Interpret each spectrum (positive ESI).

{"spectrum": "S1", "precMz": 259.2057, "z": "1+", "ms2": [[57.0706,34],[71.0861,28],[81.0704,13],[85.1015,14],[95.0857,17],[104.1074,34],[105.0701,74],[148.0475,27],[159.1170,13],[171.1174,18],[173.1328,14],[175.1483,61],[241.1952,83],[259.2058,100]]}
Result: Ion formula C18H27O+; adduct and structure open. Confidence 1.00. Observed at 1357 s.
Fragment ions: m/z 57.0706 C4H9+; m/z 71.0861 C5H11+; m/z 81.0704 C6H9+; m/z 85.1015 C6H13+; m/z 95.0857 C7H11+; m/z 105.0701 C8H9+; m/z 159.1170 C12H15+; m/z 171.1174 C13H15+ (loss of C5H12O); m/z 173.1328 C13H17+ (loss of C5H10O); m/z 175.1483 C13H19+ (loss of C5H8O); m/z 241.1952 C18H25+ (loss of H2O); m/z 259.2058 precursor

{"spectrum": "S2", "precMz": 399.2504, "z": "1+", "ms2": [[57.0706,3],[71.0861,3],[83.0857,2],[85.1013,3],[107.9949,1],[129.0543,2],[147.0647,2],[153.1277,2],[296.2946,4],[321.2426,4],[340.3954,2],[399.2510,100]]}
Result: Ion formula C23H36NaO4+; adduct and structure open. Another ion of the same compound would help confirm this. Confidence 0.92. Observed at 1345 s.
Fragment ions: m/z 57.0706 C4H9+; m/z 71.0861 C5H11+; m/z 83.0857 C6H11+; m/z 85.1013 C6H13+; m/z 129.0543 C6H9O3+; m/z 147.0647 C6H11O4+; m/z 153.1277 C10H17O+; m/z 321.2426 C20H33O3+ (loss of C3H3NaO); m/z 399.2510 precursor

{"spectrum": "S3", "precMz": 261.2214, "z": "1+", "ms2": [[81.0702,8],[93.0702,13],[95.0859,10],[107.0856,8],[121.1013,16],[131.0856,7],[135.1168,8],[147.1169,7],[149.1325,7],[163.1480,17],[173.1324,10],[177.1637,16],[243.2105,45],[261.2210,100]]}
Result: Ion formula C18H29O+; adduct and structure open. Possibly formed in the source. Confidence 1.00. Observed at 1350 s.
Fragment ions: m/z 81.0702 C6H9+; m/z 93.0702 C7H9+; m/z 95.0859 C7H11+; m/z 107.0856 C8H11+; m/z 121.1013 C9H13+; m/z 131.0856 C10H11+; m/z 135.1168 C10H15+; m/z 147.1169 C11H15+; m/z 149.1325 C11H17+; m/z 163.1480 C12H19+ (loss of C6H10O); m/z 173.1324 C13H17+ (loss of C5H12O); m/z 177.1637 C13H21+ (loss of C5H8O); m/z 243.2105 C18H27+ (loss of H2O); m/z 261.2210 precursor

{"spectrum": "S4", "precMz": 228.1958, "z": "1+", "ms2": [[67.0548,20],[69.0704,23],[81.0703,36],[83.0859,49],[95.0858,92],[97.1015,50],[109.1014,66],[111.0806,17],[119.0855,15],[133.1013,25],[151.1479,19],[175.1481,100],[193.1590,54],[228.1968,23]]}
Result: Ion formula C13H26NO2+; adduct and structure open. Likely class: Fatty Acyls. Confidence 1.00. Observed at 1352 s.
Fragment ions: m/z 67.0548 C5H7+; m/z 69.0704 C5H9+; m/z 81.0703 C6H9+; m/z 83.0859 C6H11+; m/z 95.0858 C7H11+; m/z 97.1015 C7H13+; m/z 109.1014 C8H13+; m/z 111.0806 C7H11O+; m/z 119.0855 C9H11+; m/z 133.1013 C10H13+ (loss of C3H13NO2); m/z 151.1479 C11H19+ (loss of C2H7NO2); m/z 175.1481 C13H19+ (loss of 2 H2O + NH3); m/z 193.1590 C13H21O+ (loss of H2O + NH3); m/z 228.1968 precursor

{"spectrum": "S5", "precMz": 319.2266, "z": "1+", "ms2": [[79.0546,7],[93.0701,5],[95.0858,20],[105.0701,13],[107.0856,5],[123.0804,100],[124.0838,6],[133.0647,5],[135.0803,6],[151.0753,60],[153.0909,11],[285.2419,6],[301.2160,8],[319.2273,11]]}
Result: Ion formula C20H31O3+; adduct and structure open. Confidence 0.99. Observed at 1340 s.
Fragment ions: m/z 79.0546 C6H7+; m/z 93.0701 C7H9+; m/z 95.0858 C7H11+; m/z 105.0701 C8H9+; m/z 107.0856 C8H11+; m/z 123.0804 C8H11O+; m/z 133.0647 C9H9O+; m/z 135.0803 C9H11O+; m/z 151.0753 C9H11O2+; m/z 153.0909 C9H13O2+; m/z 301.2160 C20H29O2+ (loss of H2O); m/z 319.2273 precursor

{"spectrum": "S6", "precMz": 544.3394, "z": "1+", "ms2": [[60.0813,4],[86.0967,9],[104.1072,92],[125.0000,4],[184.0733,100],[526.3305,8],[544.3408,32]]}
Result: [M+H]+ of LPC 20:4, C28H50NO7P (rule-based lipid annotation). Double-bond position and branching are not determined. Observed at 1337 s.
Fragment ions: m/z 86.0967 C5H12N+; m/z 104.1072 C5H14NO+; m/z 184.0733 C5H15NO4P+; m/z 526.3305 C28H49NO6P+ (loss of H2O); m/z 544.3408 precursor

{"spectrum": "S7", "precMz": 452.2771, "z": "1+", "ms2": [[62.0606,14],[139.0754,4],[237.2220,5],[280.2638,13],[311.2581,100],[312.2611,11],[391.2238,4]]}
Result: Fragments are those of a lysophosphatidylethanolamine. Mass fits LPE 16:1, C21H42NO7P, as [M+H]+. Observed at 1345 s.
Fragment ions: m/z 62.0606 C2H8NO+; m/z 139.0754 C8H11O2+; m/z 237.2220 C16H29O+; m/z 280.2638 C18H34NO+; m/z 311.2581 C19H35O3+

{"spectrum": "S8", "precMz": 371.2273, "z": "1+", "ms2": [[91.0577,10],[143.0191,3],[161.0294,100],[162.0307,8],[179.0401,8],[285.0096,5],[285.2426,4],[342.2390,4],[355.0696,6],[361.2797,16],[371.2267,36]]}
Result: Unknown. Observed at 1342 s.

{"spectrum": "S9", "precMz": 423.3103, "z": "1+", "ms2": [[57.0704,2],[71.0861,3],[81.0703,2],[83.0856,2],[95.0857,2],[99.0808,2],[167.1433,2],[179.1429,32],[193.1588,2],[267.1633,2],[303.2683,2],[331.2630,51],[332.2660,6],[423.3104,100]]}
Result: Ion formula C25H43O5+; adduct and structure open. Confidence 0.98. Observed at 1356 s.
Fragment ions: m/z 71.0861 C5H11+; m/z 81.0703 C6H9+; m/z 95.0857 C7H11+; m/z 179.1429 C12H19O+; m/z 303.2683 C21H35O+; m/z 331.2630 C22H35O2+ (loss of C3H8O3); m/z 423.3104 precursor

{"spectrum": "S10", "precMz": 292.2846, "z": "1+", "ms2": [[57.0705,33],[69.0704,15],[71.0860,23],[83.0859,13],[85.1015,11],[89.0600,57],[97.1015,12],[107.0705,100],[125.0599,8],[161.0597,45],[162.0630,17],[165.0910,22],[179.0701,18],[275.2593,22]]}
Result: Ion C16H38NO3+, likely [M+NH4]+ of C16H34O3; structure open. Confidence 0.95. Observed at 1350 s.
Candidates for C16H34O3 [M+NH4]+, with the chance of each: 2-(2-dodecoxyethoxy)ethanol, CCCCCCCCCCCCOCCOCCO (0.40); 2-[2-(9-methylundecoxy)ethoxy]ethanol, CCC(C)CCCCCCCCOCCOCCO (0.04); not listed (0.56)
Fragment ions: m/z 57.0705 C4H9+; m/z 69.0704 C5H9+; m/z 71.0860 C5H11+; m/z 83.0859 C6H11+; m/z 85.1015 C6H13+; m/z 97.1015 C7H13+; m/z 107.0705 C4H11O3+; m/z 275.2593 C16H35O3+ (loss of NH3)

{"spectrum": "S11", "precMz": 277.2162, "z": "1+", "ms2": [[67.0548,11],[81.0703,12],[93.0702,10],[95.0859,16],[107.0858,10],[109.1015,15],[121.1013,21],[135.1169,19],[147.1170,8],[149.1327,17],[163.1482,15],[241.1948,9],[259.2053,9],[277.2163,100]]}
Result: Ion formula C18H29O2+; adduct and structure open. Confidence 1.00. Observed at 1353 s.
Fragment ions: m/z 67.0548 C5H7+; m/z 81.0703 C6H9+; m/z 93.0702 C7H9+; m/z 95.0859 C7H11+; m/z 107.0858 C8H11+; m/z 109.1015 C8H13+; m/z 121.1013 C9H13+; m/z 135.1169 C10H15+; m/z 147.1170 C11H15+; m/z 149.1327 C11H17+; m/z 163.1482 C12H19+; m/z 241.1948 C18H25+ (loss of 2 H2O); m/z 259.2053 C18H27O+ (loss of H2O); m/z 277.2163 precursor

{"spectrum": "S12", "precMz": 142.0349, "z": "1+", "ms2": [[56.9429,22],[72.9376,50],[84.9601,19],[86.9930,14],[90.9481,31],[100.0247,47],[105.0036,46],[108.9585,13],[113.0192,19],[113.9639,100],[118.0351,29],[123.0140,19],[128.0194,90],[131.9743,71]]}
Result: Not annotated. Observed at 1347 s.

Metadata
Organism: Pavona decussata
Instrument: ThermoTM Q-ExactiveTM mass spectrometer
Preparation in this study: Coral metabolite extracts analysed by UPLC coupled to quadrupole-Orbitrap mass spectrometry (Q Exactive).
Material: coral
Study: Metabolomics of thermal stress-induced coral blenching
